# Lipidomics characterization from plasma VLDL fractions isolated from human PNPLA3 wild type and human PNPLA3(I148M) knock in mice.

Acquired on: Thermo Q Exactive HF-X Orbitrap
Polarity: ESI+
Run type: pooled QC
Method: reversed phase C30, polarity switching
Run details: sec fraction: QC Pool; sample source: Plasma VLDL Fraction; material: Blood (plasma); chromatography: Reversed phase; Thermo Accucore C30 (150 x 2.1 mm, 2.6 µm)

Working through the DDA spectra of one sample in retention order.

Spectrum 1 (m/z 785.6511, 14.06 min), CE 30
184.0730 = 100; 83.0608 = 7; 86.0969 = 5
sphingomyelin; SM 40:2;O2; C45H89N2O6P; [M+H]+. Only the total of carbons and double bonds is known.
Peak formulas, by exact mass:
  m/z 184.0730 C5H15NO4P+
  m/z 86.0969 C5H12N+
  m/z 83.0608 C4H7N2+

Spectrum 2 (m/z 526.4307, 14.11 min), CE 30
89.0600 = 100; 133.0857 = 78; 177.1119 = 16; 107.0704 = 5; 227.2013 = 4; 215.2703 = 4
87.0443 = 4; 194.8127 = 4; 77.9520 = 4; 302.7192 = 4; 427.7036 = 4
Ion C27H60NO8+, likely [M+NH4]+ of C27H56O8; structure open. Likely class: Organooxygen compounds. (p = 0.95).
Candidates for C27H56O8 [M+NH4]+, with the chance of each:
  19% CCCCCCCCCCCCCOCCOCCOCCOCCOCCOCCOCCO
  10% CCCCCCCCCCCC(C)OCCOCCOCCOCCOCCOCCOCCO (in silico)
  71% other
Peak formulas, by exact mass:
  m/z 227.2013 C14H27O2+
  m/z 107.0704 C4H11O3+
  m/z 87.0443 C4H7O2+

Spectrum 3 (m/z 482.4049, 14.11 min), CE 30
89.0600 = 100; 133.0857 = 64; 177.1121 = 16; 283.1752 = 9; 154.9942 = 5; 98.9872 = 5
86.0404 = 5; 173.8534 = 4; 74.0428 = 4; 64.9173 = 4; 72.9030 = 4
Ion C25H56NO7+, likely [M+NH4]+ of C25H52O7; structure open. Likely class: Organooxygen compounds. (p = 0.91).
Candidates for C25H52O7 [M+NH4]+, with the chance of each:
  28% CCCCCCCCCCCCCOCCOCCOCCOCCOCCOCCO
  6% CCCCCCCCCCCC(C)OCCOCCOCCOCCOCCOCCO (in silico)
  66% other
Peak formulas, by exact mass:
  m/z 283.1752 C12H27O7+

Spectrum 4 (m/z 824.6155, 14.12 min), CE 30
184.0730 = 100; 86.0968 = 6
Composition C47H87NO8P+; not identified further. Likely class: Glycerophospholipids. (p = 0.99).
Peak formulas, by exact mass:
  m/z 184.0730 C5H15NO4P+
  m/z 86.0968 C5H12N+

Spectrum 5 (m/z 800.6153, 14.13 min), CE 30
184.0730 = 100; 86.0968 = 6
Composition C45H87NO8P+; not identified further. Likely class: Glycerophospholipids. (p = 1.00).
Peak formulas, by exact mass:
  m/z 184.0730 C5H15NO4P+
  m/z 86.0968 C5H12N+

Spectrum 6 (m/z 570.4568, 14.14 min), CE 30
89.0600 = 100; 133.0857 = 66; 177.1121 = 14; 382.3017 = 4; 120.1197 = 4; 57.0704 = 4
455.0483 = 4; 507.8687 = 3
Ion C29H64NO9+, likely [M+NH4]+ of C29H60O9; structure open. Likely class: Organooxygen compounds. (p = 0.94).
Candidates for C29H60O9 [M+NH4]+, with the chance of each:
  26% CCCCCCCCCCCC(C)OCCOCCOCCOCCOCCOCCOCCOCCO
  14% CCCCCCCCCCCCCOCCOCCOCCOCCOCCOCCOCCOCCO
  4% CCCCCCCCCCC(CC)OCCOCCOCCOCCOCCOCCOCCOCCO (in silico)
  3% CCCCCCC(CCCCCC)OCCOCCOCCOCCOCCOCCOCCOCCO (in silico)
  53% other
Peak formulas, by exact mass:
  m/z 177.1121 C8H17O4+
  m/z 133.0857 C6H13O3+
  m/z 89.0600 C4H9O2+

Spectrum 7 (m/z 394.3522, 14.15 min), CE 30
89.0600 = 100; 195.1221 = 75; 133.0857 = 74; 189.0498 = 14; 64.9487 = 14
Composition C21H48NO5+; not identified further. Likely class: Organooxygen compounds. (p = 0.90).
Candidates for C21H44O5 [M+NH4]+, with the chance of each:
  26% 2-[2-[2-(2-tridecoxyethoxy)ethoxy]ethoxy]ethanol, CCCCCCCCCCCCCOCCOCCOCCOCCO
  5% 2-[2-[2-(2-tridecan-5-yloxyethoxy)ethoxy]ethoxy]ethanol, CCCCCCCCC(CCCC)OCCOCCOCCOCCO
  3% 2-[2-[2-(2-tridecan-6-yloxyethoxy)ethoxy]ethoxy]ethanol, CCCCCCCC(CCCCC)OCCOCCOCCOCCO
  3% 2-[2-[2-[2-(11-methyldodecoxy)ethoxy]ethoxy]ethoxy]ethanol, CC(C)CCCCCCCCCCOCCOCCOCCOCCO
  63% other
Peak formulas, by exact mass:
  m/z 195.1221 C8H19O5+

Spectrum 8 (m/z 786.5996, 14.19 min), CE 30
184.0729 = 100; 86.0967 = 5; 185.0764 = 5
phosphatidylcholine; PC 36:2; C44H84NO8P; [M+H]+.
Peak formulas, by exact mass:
  m/z 184.0729 C5H15NO4P+
  m/z 86.0967 C5H12N+

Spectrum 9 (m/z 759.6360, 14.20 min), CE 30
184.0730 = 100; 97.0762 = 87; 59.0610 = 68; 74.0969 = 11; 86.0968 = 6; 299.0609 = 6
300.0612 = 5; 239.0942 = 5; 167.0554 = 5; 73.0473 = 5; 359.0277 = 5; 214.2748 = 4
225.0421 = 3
[M+H]+ of SM 38:1;O2, C43H87N2O6P. (p = 0.92).
Peak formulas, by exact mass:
  m/z 184.0730 C5H15NO4P+
  m/z 97.0762 C5H9N2+
  m/z 86.0968 C5H12N+
  m/z 74.0969 C4H12N+
  m/z 59.0610 C2H7N2+

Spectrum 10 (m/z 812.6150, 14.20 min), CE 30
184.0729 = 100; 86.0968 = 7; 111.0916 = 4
phosphatidylcholine; PC 38:3; C46H86NO8P; [M+H]+.
Peak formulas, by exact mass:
  m/z 184.0729 C5H15NO4P+
  m/z 86.0968 C5H12N+

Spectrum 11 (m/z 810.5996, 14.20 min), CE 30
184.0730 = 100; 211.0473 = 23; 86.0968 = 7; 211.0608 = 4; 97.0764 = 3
Ion C46H85NO8P+, likely [M+H]+ of C46H84NO8P; structure open. Likely class: Glycerophospholipids. (p = 1.00).
Peak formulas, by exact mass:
  m/z 211.0473 C9H9NO5+•
  m/z 184.0730 C5H15NO4P+
  m/z 86.0968 C5H12N+

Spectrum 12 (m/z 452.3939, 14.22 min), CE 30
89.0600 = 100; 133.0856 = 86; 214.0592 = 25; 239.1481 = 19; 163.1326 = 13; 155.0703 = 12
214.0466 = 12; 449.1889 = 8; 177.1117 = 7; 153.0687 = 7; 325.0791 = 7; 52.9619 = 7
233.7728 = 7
Ion C24H54NO6+, likely [M+NH4]+ of C24H50O6; structure open. Likely class: Organooxygen compounds. (p = 0.93).
Candidates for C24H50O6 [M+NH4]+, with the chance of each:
  30% CCCCCCCCCCCCCCOCCOCCOCCOCCOCCO
  6% CCCCCCCCCCCCC(C)OCCOCCOCCOCCOCCO (in silico)
  3% CCCCCCCCCCCC(CC)OCCOCCOCCOCCOCCO (in silico)
  61% other
Peak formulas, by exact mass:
  m/z 163.1326 C8H19O3+
  m/z 155.0703 C8H11O3+

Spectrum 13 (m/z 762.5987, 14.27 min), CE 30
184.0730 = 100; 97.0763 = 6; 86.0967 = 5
Lipid: PC 34:0 (C42H84NO8P, [M+H]+).
Peak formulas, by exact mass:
  m/z 184.0730 C5H15NO4P+
  m/z 86.0967 C5H12N+

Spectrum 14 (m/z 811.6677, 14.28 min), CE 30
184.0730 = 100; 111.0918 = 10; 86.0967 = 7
[M+H]+ of SM 42:3;O2, C47H91N2O6P (rule-based lipid annotation).
Peak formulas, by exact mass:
  m/z 184.0730 C5H15NO4P+
  m/z 111.0918 C6H11N2+
  m/z 86.0967 C5H12N+

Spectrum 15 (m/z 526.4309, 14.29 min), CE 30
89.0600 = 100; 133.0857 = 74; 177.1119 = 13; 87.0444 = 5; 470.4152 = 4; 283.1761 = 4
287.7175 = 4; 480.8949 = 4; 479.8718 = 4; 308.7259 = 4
Ion C27H60NO8+, likely [M+NH4]+ of C27H56O8; structure open. Likely class: Organooxygen compounds. (p = 0.95).
Candidates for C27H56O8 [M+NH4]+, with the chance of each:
  19% CCCCCCCCCCCCCOCCOCCOCCOCCOCCOCCOCCO
  10% CCCCCCCCCCCC(C)OCCOCCOCCOCCOCCOCCOCCO (in silico)
  71% other
Peak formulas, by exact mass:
  m/z 283.1761 C12H27O7+
  m/z 87.0444 C4H7O2+

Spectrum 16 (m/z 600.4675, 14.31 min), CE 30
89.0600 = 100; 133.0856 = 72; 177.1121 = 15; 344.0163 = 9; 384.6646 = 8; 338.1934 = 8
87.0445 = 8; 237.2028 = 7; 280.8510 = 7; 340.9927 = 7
Polidocanol, CCCCCCCCCCCCOCCOCCOCCOCCOCCOCCOCCOCCOCCO or a close isomer (C30H62O10, [M+NH4]+). Likely class: Organooxygen compounds. (p = 0.96).
Candidates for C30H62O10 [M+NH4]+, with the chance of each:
  43% Polidocanol, CCCCCCCCCCCCOCCOCCOCCOCCOCCOCCOCCOCCOCCO
  57% other
Peak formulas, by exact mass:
  m/z 177.1121 C8H17O4+
  m/z 133.0856 C6H13O3+
  m/z 89.0600 C4H9O2+
  m/z 87.0445 C4H7O2+

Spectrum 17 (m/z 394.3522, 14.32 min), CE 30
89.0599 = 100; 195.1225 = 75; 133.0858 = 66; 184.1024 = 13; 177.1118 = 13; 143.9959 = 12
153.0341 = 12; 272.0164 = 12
Ion C21H48NO5+, likely [M+NH4]+ of C21H44O5; structure open. Likely class: Organooxygen compounds. (p = 0.96).
Candidates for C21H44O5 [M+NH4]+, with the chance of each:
  9% 2-[2-[2-(2-tridecoxyethoxy)ethoxy]ethoxy]ethanol, CCCCCCCCCCCCCOCCOCCOCCOCCO
  6% 2-[2-[2-(2-tridecan-7-yloxyethoxy)ethoxy]ethoxy]ethanol, CCCCCCC(CCCCCC)OCCOCCOCCOCCO
  4% CCCCCCCCCCCC(C)OCCOCCOCCOCCO (in silico)
  81% other
Peak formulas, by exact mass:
  m/z 195.1225 C8H19O5+

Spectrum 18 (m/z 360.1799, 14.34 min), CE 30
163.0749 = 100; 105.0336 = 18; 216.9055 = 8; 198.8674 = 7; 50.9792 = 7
Composition C20H26NO5+; not identified further. (p = 0.91).
Candidates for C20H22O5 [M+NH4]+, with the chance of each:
  36% Di(propylene glycol) dibenzoate, CC(COCC(C)OC(=O)c1ccccc1)OC(=O)c1ccccc1
  4% 2-(2-benzoyloxypropoxy)propyl benzoate, CC(COC(=O)c1ccccc1)OCC(C)OC(=O)c1ccccc1
  60% other
Peak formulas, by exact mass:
  m/z 163.0749 C10H11O2+
  m/z 105.0336 C7H5O+

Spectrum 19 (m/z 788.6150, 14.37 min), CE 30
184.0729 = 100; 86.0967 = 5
[M+H]+ of PC 36:1, C44H86NO8P. (p = 0.95).
Peak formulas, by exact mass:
  m/z 184.0729 C5H15NO4P+
  m/z 86.0967 C5H12N+

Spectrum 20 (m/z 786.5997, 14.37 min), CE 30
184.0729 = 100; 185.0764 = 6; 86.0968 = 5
Composition C44H85NO8P+; not identified further. Likely class: Glycerophospholipids. (p = 1.00).
Peak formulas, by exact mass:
  m/z 184.0729 C5H15NO4P+
  m/z 86.0968 C5H12N+

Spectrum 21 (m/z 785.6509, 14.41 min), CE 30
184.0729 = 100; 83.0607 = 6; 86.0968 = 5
Lipid: SM 40:2;O2 (C45H89N2O6P, [M+H]+).
Peak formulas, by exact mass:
  m/z 184.0729 C5H15NO4P+
  m/z 86.0968 C5H12N+
  m/z 83.0607 C4H7N2+

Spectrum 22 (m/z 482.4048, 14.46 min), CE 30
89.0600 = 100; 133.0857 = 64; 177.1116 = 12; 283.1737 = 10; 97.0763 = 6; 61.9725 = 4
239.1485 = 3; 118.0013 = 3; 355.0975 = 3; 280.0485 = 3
Ion C25H56NO7+, likely [M+NH4]+ of C25H52O7; structure open. Likely class: Organooxygen compounds. (p = 0.92).
Candidates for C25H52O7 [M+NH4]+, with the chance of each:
  28% CCCCCCCCCCCCCOCCOCCOCCOCCOCCOCCO
  6% CCCCCCCCCCCC(C)OCCOCCOCCOCCOCCOCCO (in silico)
  66% other

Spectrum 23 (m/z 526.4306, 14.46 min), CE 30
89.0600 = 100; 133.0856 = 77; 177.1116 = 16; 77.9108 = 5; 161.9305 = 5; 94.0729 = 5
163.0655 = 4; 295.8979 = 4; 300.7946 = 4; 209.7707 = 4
Ion C27H60NO8+, likely [M+NH4]+ of C27H56O8; structure open. Likely class: Organooxygen compounds. (p = 0.94).
Candidates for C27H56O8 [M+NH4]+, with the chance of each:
  19% CCCCCCCCCCCCCOCCOCCOCCOCCOCCOCCOCCO
  10% CCCCCCCCCCCC(C)OCCOCCOCCOCCOCCOCCOCCO (in silico)
  71% other

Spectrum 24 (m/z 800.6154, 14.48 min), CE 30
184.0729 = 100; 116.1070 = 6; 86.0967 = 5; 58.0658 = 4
Composition C45H87NO8P+; not identified further. Likely class: Glycerophospholipids. (p = 0.92).
Peak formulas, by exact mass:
  m/z 184.0729 C5H15NO4P+
  m/z 116.1070 C6H14NO+
  m/z 86.0967 C5H12N+

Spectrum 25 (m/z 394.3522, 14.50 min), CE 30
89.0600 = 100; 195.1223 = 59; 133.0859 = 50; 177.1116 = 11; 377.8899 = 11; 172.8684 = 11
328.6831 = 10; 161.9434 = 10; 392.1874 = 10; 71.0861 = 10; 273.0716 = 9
Ion C21H48NO5+, likely [M+NH4]+ of C21H44O5; structure open. Likely class: Organooxygen compounds. (p = 0.95).
Candidates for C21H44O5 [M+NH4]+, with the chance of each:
  9% 2-[2-[2-(2-tridecoxyethoxy)ethoxy]ethoxy]ethanol, CCCCCCCCCCCCCOCCOCCOCCOCCO
  6% 2-[2-[2-(2-tridecan-7-yloxyethoxy)ethoxy]ethoxy]ethanol, CCCCCCC(CCCCCC)OCCOCCOCCOCCO
  4% CCCCCCCCCCCC(C)OCCOCCOCCOCCO (in silico)
  81% other
Peak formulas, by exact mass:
  m/z 195.1223 C8H19O5+
  m/z 71.0861 C5H11+

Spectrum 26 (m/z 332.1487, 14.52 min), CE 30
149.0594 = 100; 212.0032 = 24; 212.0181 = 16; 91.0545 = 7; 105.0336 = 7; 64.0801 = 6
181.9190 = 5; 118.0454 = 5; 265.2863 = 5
Composition C18H22NO5+; not identified further. (p = 0.93).
Peak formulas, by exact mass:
  m/z 149.0594 C9H9O2+
  m/z 105.0336 C7H5O+
  m/z 91.0545 C7H7+

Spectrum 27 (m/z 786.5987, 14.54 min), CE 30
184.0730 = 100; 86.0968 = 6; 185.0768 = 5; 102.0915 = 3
[M+H]+ of PC 36:2, C44H84NO8P (rule-based lipid annotation).
Peak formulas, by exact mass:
  m/z 184.0730 C5H15NO4P+
  m/z 86.0968 C5H12N+

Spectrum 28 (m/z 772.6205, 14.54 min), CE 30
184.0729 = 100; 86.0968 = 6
ether phosphatidylcholine; PC O-36:2; C44H86NO7P; [M+H]+.
Peak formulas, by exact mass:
  m/z 184.0729 C5H15NO4P+
  m/z 86.0968 C5H12N+

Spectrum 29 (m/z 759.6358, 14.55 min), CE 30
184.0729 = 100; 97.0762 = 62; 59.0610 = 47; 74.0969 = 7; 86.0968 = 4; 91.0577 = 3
[M+H]+ of SM 38:1;O2, C43H87N2O6P. (p = 0.92).
Peak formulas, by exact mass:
  m/z 184.0729 C5H15NO4P+
  m/z 97.0762 C5H9N2+
  m/z 86.0968 C5H12N+
  m/z 74.0969 C4H12N+
  m/z 59.0610 C2H7N2+

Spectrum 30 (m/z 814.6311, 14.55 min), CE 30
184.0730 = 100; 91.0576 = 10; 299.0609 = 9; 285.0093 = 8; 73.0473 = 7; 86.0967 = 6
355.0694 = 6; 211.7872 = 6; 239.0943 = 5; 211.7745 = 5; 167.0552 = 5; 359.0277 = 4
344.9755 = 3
phosphatidylcholine; PC 38:2; C46H88NO8P; [M+H]+.
Peak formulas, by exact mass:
  m/z 184.0730 C5H15NO4P+
  m/z 86.0967 C5H12N+

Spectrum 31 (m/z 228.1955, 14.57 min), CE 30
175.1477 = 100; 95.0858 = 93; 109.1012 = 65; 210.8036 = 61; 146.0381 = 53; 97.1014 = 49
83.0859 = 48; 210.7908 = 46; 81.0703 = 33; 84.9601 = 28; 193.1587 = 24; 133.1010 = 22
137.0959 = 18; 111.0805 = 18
Composition C13H26NO2+; not identified further. (p = 1.00).
Peak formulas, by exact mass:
  m/z 193.1587 C13H21O+ loss of H2O + NH3
  m/z 175.1477 C13H19+ loss of 2 H2O + NH3
  m/z 133.1010 C10H13+ loss of C3H13NO2
  m/z 111.0805 C7H11O+
  m/z 109.1012 C8H13+
  m/z 97.1014 C7H13+
  m/z 95.0858 C7H11+
  m/z 83.0859 C6H11+
  m/z 81.0703 C6H9+

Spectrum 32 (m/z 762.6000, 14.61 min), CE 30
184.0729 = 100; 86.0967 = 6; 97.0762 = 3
PC 34:0, C42H84NO8P, [M+H]+; phosphatidylcholine by its class-specific fragments.
Peak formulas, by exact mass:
  m/z 184.0729 C5H15NO4P+
  m/z 86.0967 C5H12N+

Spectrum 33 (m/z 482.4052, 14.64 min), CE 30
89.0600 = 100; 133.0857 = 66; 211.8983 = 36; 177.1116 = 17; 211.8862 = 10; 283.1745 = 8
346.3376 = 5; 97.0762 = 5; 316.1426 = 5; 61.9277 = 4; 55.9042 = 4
Ion C25H56NO7+, likely [M+NH4]+ of C25H52O7; structure open. Likely class: Organooxygen compounds. (p = 0.95).
Candidates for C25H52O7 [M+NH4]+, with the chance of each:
  50% CCCCCCCCCCCCCOCCOCCOCCOCCOCCOCCO
  50% other
Peak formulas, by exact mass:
  m/z 283.1745 C12H27O7+
